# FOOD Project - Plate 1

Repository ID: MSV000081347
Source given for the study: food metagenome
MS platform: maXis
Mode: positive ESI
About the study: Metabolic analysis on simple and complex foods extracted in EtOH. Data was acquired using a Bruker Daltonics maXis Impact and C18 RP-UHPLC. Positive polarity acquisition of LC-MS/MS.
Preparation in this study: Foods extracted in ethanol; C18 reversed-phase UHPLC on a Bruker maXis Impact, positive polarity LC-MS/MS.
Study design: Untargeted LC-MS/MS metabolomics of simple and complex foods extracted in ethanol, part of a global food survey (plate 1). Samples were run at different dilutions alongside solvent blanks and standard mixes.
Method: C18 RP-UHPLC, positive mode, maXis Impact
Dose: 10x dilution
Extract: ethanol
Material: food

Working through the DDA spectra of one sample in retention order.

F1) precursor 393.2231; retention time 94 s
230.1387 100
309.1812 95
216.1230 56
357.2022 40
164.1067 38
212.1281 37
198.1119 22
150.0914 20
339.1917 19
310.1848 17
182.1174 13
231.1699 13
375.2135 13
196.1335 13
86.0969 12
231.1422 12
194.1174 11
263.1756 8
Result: Ion C17H33N2O8+, likely [M+H]+ of C17H32N2O8; structure open. Class: Carboxylic acids and derivatives.
Peak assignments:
  86.0969 C5H12N+
  150.0914 C9H12NO+
  164.1067 C10H14NO+
  182.1174 C10H16NO2+
  194.1174 C11H16NO2+
  196.1335 C11H18NO2+
  198.1119 C10H16NO3+
  212.1281 C11H18NO3+
  216.1230 C10H18NO4+
  230.1387 C11H20NO4+
  231.1699 C11H23N2O3+
  263.1756 C15H23N2O2+
  309.1812 C16H25N2O4+
  339.1917 C17H27N2O5+
  357.2022 C17H29N2O6+
  375.2135 C17H31N2O7+

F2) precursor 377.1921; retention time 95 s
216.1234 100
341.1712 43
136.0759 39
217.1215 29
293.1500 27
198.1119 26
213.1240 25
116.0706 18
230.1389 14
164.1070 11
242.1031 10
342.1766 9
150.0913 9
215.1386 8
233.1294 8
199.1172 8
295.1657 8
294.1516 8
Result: Ion C16H29N2O8+, likely [M+H]+ of C16H28N2O8; structure open.
Peak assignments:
  116.0706 C5H10NO2+
  136.0759 C8H10NO+
  150.0913 C9H12NO+
  164.1070 C10H14NO+
  198.1119 C10H16NO3+
  213.1240 C10H17N2O3+
  215.1386 C10H19N2O3+
  216.1234 C10H18NO4+
  217.1215 C14H17O2+
  230.1389 C11H20NO4+
  233.1294 C13H17N2O2+
  242.1031 C11H16NO5+
  293.1500 C15H21N2O4+
  295.1657 C15H23N2O4+
  341.1712 C16H25N2O6+
Structure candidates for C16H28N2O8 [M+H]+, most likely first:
  0.14 CC(C)C(NCC(=O)C(O)C(O)C(O)CO)C(=O)N1CCCC1C(=O)O (in silico)
  0.86 other

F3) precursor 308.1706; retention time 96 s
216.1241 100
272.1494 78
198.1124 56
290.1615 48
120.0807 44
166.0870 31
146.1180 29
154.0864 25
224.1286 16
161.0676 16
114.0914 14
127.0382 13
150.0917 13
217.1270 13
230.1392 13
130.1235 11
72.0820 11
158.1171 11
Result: Ion C13H26NO7+, likely [M+H]+ of C13H25NO7; structure open.
Peak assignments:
  114.0914 C6H12NO+
  120.0807 C8H10N+
  127.0382 C6H7O3+
  130.1235 C7H16NO+
  146.1180 C7H16NO2+
  150.0917 C9H12NO+
  154.0864 C8H12NO2+
  158.1171 C8H16NO2+
  166.0870 C9H12NO2+
  198.1124 C10H16NO3+
  216.1241 C10H18NO4+
  224.1286 C12H18NO3+
  230.1392 C11H20NO4+
  272.1494 C13H22NO5+

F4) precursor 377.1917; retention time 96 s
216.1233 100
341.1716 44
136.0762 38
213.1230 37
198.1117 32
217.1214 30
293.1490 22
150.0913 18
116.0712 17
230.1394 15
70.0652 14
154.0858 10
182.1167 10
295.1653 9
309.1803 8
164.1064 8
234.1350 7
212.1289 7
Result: Ion C16H29N2O8+, likely [M+H]+ of C16H28N2O8; structure open.
Peak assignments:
  70.0652 C4H8N+
  116.0712 C5H10NO2+
  136.0762 C8H10NO+
  150.0913 C9H12NO+
  154.0858 C8H12NO2+
  164.1064 C10H14NO+
  182.1167 C10H16NO2+
  198.1117 C10H16NO3+
  212.1289 C11H18NO3+
  213.1230 C10H17N2O3+
  216.1233 C10H18NO4+
  230.1394 C11H20NO4+
  293.1490 C15H21N2O4+
  295.1653 C15H23N2O4+
  341.1716 C16H25N2O6+
Structure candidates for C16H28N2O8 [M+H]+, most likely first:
  0.14 CC(C)C(NCC(=O)C(O)C(O)C(O)CO)C(=O)N1CCCC1C(=O)O (in silico)
  0.86 other

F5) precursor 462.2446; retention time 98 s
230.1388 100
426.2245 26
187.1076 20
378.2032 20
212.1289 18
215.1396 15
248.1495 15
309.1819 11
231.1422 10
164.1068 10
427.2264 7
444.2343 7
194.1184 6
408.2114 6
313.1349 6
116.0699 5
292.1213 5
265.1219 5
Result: Ion C20H36N3O9+, likely [M+H]+ of C20H35N3O9; structure open. Class: Carboxylic acids and derivatives.
Peak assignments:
  116.0699 C5H10NO2+
  164.1068 C10H14NO+
  187.1076 C8H15N2O3+
  194.1184 C11H16NO2+
  212.1289 C11H18NO3+
  215.1396 C10H19N2O3+
  230.1388 C11H20NO4+
  248.1495 C11H22NO5+
  309.1819 C16H25N2O4+
  378.2032 C19H28N3O5+
  426.2245 C20H32N3O7+
  444.2343 C20H34N3O8+
Structure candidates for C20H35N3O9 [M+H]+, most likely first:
  0.09 CCC(C)C(NCC(=O)C(O)C(O)C(O)CO)C(=O)N1CCCC1C(=O)NC(C)C(=O)O (in silico)
  0.09 CC(C)CC(NCC(=O)C(O)C(O)C(O)CO)C(=O)N1CCCC1C(=O)NC(C)C(=O)O (in silico)
  0.82 other

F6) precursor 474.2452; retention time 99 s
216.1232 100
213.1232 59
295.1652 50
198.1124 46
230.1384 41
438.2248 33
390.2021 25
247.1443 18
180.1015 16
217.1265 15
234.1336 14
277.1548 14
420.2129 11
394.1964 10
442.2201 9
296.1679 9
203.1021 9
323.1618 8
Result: Ion C21H36N3O9+, likely [M+H]+ of C21H35N3O9; structure open.
Peak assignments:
  180.1015 C10H14NO2+
  198.1124 C10H16NO3+
  203.1021 C8H15N2O4+
  213.1232 C10H17N2O3+
  216.1232 C10H18NO4+
  230.1384 C11H20NO4+
  234.1336 C10H20NO5+
  247.1443 C14H19N2O2+
  277.1548 C15H21N2O3+
  295.1652 C15H23N2O4+
  390.2021 C20H28N3O5+
  394.1964 C19H28N3O6+
  420.2129 C21H30N3O6+
  438.2248 C21H32N3O7+
  442.2201 C20H32N3O8+
Structure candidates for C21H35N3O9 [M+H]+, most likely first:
  0.21 CC(C)C(NCC(=O)C(O)C(O)C(O)CO)C(=O)N1CCCC1C(=O)N1CCCC1C(=O)O (in silico)
  0.79 other

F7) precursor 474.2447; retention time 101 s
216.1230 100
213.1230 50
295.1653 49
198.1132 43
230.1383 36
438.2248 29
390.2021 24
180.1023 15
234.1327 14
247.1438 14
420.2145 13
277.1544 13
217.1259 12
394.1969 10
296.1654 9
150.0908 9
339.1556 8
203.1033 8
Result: Ion C21H36N3O9+, likely [M+H]+ of C21H35N3O9; structure open.
Peak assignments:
  150.0908 C9H12NO+
  180.1023 C10H14NO2+
  198.1132 C10H16NO3+
  203.1033 C8H15N2O4+
  213.1230 C10H17N2O3+
  216.1230 C10H18NO4+
  230.1383 C11H20NO4+
  234.1327 C10H20NO5+
  247.1438 C14H19N2O2+
  277.1544 C15H21N2O3+
  295.1653 C15H23N2O4+
  296.1654 C19H22NO2+
  339.1556 C16H23N2O6+
  390.2021 C20H28N3O5+
  394.1969 C19H28N3O6+
  420.2145 C21H30N3O6+
  438.2248 C21H32N3O7+
Structure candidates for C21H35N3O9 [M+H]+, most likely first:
  0.21 CC(C)C(NCC(=O)C(O)C(O)C(O)CO)C(=O)N1CCCC1C(=O)N1CCCC1C(=O)O (in silico)
  0.79 other

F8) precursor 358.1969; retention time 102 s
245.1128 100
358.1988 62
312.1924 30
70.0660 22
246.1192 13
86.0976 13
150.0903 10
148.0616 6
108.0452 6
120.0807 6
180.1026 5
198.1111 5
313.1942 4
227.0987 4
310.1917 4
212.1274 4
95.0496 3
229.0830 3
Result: Ion C16H28N3O6+, likely [M+H]+ of C16H27N3O6; structure open.
Peak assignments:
  70.0660 C4H8N+
  108.0452 C6H6NO+
  120.0807 C8H10N+
  180.1026 C10H14NO2+
  245.1128 C10H17N2O5+
  312.1924 C15H26N3O4+
  358.1988 C16H28N3O6+ precursor
Structure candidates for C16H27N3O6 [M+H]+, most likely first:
  0.13 Ile-Pro-Glu, CCC(C)C(N)C(=O)N1CCCC1C(=O)NC(CCC(=O)O)C(=O)O
  0.04 Leu-Pro-Glu, CC(C)CC(N)C(=O)N1CCCC1C(=O)NC(CCC(=O)O)C(=O)O
  0.83 other
